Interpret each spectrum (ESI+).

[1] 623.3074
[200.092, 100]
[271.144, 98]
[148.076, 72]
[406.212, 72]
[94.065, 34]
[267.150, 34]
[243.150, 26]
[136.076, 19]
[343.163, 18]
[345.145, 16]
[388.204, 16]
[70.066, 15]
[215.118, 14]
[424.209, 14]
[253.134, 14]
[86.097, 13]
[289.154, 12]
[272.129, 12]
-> Likely formula C33H42N4O8 ([M+H]+, ion C33H43N4O8+). Likely class: Tetrapyrroles and derivatives. Retention time: 3.7 min.
Assigned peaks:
  406.212 C24H28N3O3+
  388.204 C26H28O3+•
  345.145 C18H21N2O5+
  343.163 C16H25NO7+•
  289.154 C16H21N2O3+
  272.129 C16H18NO3+
  271.144 C16H19N2O2+
  267.150 C17H19N2O+
  253.134 C16H17N2O+
  243.150 C15H19N2O+
  215.118 C13H15N2O+
  200.092 C9H14NO4+
  148.076 C9H10NO+
  136.076 C8H10NO+
  94.065 C6H8N+
  86.097 C5H12N+
  70.066 C4H8N+

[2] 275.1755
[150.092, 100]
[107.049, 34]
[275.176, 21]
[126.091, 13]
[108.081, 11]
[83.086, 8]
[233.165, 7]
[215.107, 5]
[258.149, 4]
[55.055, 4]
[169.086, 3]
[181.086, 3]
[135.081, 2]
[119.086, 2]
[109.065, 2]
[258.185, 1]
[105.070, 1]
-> Ion formula probably C16H23N2O2+. Retention time: 3.7 min.
Assigned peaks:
  275.176 precursor
  258.149 C16H20NO2+ loss of NH3
  233.165 C14H21N2O+ loss of C2H2O
  215.107 C14H15O2+ loss of C2H8N2
  150.092 C9H12NO+
  126.091 C7H12NO+
  108.081 C7H10N+
  107.049 C7H7O+
  83.086 C6H11+

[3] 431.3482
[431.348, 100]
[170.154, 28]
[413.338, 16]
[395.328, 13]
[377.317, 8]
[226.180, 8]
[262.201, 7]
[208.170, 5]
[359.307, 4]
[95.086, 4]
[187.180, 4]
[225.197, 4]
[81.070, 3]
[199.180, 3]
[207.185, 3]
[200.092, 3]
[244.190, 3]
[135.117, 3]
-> Ion formula probably C23H47N2O5+. Retention time: 3.8 min.
Assigned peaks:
  431.348 precursor
  413.338 C23H45N2O4+ loss of H2O
  395.328 C23H43N2O3+ loss of 2 H2O
  377.317 C23H41N2O2+ loss of 3 H2O
  359.307 C23H39N2O+ loss of H8O4
  262.201 C13H28NO4+
  244.190 C13H26NO3+
  226.180 C13H24NO2+
  225.197 C13H25N2O+
  208.170 C13H22NO+
  207.185 C13H23N2+
  200.092 C9H14NO4+
  199.180 C11H23N2O+
  187.180 C10H23N2O+
  170.154 C10H20NO+
  135.117 C10H15+
  95.086 C7H11+
  81.070 C6H9+

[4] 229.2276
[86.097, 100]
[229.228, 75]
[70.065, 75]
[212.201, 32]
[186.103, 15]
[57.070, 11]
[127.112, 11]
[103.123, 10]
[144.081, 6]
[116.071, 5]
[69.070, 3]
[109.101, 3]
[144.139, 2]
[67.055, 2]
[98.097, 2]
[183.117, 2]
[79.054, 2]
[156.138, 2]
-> Likely formula C13H28N2O ([M+H]+, ion C13H29N2O+). Retention time: 3.6 min.
Assigned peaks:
  229.228 precursor
  212.201 C13H26NO+ loss of NH3
  127.112 C8H15O+
  103.123 C5H15N2+
  86.097 C5H12N+
  70.065 C4H8N+
  57.070 C4H9+

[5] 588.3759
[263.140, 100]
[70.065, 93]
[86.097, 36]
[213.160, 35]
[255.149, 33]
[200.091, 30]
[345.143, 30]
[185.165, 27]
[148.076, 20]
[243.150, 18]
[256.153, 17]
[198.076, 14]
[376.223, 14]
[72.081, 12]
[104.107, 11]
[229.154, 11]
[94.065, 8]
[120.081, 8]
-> Likely formula C31H49N5O6 ([M+H]+, ion C31H50N5O6+). Likely class: Polypeptides. Retention time: 3.9 min.
Possible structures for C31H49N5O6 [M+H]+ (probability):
  CCC(C)C(NC(=O)C(N)C(C)C)C(=O)NC(C(=O)N1CCCC1C(=O)NC(Cc1ccccc1)C(=O)O)C(C)CC (in silico), p=8%
  CC(C)CC(N)C(=O)NC(C(=O)NC(CC(C)C)C(=O)N1CCCC1C(=O)NC(Cc1ccccc1)C(=O)O)C(C)C (in silico), p=3%
  not listed, p=89%
Assigned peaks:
  376.223 C20H30N3O4+
  263.140 C14H19N2O3+
  256.153 C11H20N4O3+•
  255.149 C16H19N2O+
  243.150 C15H19N2O+
  229.154 C11H21N2O3+
  213.160 C11H21N2O2+
  198.076 C9H12NO4+
  185.165 C10H21N2O+
  148.076 C9H10NO+
  120.081 C8H10N+
  104.107 C5H14NO+
  94.065 C6H8N+
  86.097 C5H12N+
  72.081 C4H10N+
  70.065 C4H8N+

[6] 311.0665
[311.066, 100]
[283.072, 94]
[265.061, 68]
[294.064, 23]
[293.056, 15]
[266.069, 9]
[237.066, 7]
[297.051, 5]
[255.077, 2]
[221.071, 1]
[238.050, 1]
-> Likely formula C16H10N2O5 ([M+H]+, ion C16H11N2O5+). Retention time: 3.6 min.
Assigned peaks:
  311.066 precursor
  297.051 C15H9N2O5+ loss of CH2
  294.064 C16H10N2O4+•
  293.056 C16H9N2O4+ loss of H2O
  283.072 C15H11N2O4+ loss of CO
  265.061 C15H9N2O3+ loss of CH2O2
  237.066 C14H9N2O2+ loss of C2H2O3

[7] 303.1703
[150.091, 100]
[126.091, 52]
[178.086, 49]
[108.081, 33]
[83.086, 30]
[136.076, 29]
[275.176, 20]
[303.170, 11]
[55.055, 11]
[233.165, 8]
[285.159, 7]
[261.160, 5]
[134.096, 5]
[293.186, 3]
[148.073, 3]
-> The ion is C17H23N2O3+. Retention time: 3.7 min.
Assigned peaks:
  303.170 precursor
  285.159 C17H21N2O2+ loss of H2O
  275.176 C16H23N2O2+ loss of CO
  261.160 C15H21N2O2+ loss of C2H2O
  233.165 C14H21N2O+ loss of C3H2O2
  178.086 C10H12NO2+
  150.091 C9H12NO+
  136.076 C8H10NO+
  134.096 C9H12N+
  126.091 C7H12NO+
  108.081 C7H10N+
  83.086 C6H11+
  55.055 C4H7+

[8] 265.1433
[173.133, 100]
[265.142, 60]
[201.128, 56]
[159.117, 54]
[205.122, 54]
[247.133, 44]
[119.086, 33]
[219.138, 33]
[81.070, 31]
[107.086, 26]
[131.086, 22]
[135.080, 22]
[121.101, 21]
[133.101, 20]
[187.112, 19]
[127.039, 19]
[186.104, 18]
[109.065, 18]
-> [M+H]+ of C15H20O4. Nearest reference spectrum Burrodin, C=C1C(=O)OC2CC(C)C3C(O)CC(=O)C3(C)CC12; the fit is partial, so an isomer is as likely. Retention time: 3.9 min.
Assigned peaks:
  265.142 precursor
  247.133 C15H19O3+ loss of H2O
  219.138 C14H19O2+ loss of CH2O2
  205.122 C13H17O2+ loss of C2H4O2
  201.128 C14H17O+ loss of CH2O2 + H2O
  187.112 C13H15O+ loss of C2H6O3
  173.133 C13H17+ loss of C2H4O4
  159.117 C12H15+
  135.080 C9H11O+
  133.101 C10H13+
  131.086 C10H11+
  121.101 C9H13+
  119.086 C9H11+
  109.065 C7H9O+
  107.086 C8H11+
  81.070 C6H9+

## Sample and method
Source given for the study: environmental samples
Mass spectrometer: Q Exactive
Method: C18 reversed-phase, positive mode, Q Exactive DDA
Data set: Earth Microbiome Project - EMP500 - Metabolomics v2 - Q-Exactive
